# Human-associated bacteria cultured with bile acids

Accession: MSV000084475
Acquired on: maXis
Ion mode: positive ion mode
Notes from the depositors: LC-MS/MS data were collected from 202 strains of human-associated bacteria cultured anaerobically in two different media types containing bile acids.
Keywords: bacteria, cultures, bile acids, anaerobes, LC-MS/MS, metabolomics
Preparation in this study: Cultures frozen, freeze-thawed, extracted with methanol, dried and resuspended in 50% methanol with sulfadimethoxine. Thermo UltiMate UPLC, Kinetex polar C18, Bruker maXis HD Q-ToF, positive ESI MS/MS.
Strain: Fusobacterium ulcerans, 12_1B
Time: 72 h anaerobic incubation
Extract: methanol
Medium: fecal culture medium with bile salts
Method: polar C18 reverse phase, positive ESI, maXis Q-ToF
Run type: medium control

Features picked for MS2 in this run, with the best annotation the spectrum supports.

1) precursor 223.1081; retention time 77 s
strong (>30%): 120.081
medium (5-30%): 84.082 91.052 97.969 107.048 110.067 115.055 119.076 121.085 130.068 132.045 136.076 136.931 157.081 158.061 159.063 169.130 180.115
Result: Likely formula C11H14N2O3 ([M+H]+, ion C11H15N2O3+). Likely class: Carboxylic acids and derivatives. Estimated probability 0.90.
Assigned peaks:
  136.076: C8H10NO+ (loss of C3H5NO2)
  132.045: C8H6NO+ (loss of C3H9NO2)
  120.081: C8H10N+
  115.055: C9H7+
  107.048: C7H7O+

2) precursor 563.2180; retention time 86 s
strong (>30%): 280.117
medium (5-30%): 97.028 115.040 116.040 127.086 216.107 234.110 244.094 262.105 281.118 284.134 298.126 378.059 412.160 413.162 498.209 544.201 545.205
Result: Formula C32H32F2N2O3S ([M+H]+), rings plus double bonds: 17. No structure assigned.
Assigned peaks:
  545.205: C32H31F2N2O2S+ (loss of H2O)
  378.059: C21H13FNO3S+
  262.105: C15H17FNS+
  244.094: C15H12F2N+
  234.110: C14H14F2N+
  127.086: C6H11N2O+
  97.028: C5H5O2+

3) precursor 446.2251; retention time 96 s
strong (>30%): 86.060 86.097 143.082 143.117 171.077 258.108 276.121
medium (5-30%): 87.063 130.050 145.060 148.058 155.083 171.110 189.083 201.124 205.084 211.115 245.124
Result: Likely formula C18H31N5O8 ([M+H]+, ion C18H32N5O8+). Estimated probability 0.93.
Assigned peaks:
  258.108: C10H16N3O5+
  245.124: C9H17N4O4+
  205.084: C10H11N3O2+•
  201.124: C9H17N2O3+
  171.077: C7H11N2O3+
  145.060: C5H9N2O3+
  143.082: C6H11N2O2+
  130.050: C5H8NO3+
  86.097: C5H12N+
  86.060: C4H8NO+
Ranked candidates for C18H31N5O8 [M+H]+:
  CC(C)CC(NC(=O)CN)C(=O)N1CC(O)CC1C(=O)NCC(=O)NC(CO)C(=O)O (in silico): 0.07
  CCC(C)C(NC(=O)CN)C(=O)N1CC(O)CC1C(=O)NCC(=O)NC(CO)C(=O)O (in silico): 0.04
  other: 0.89
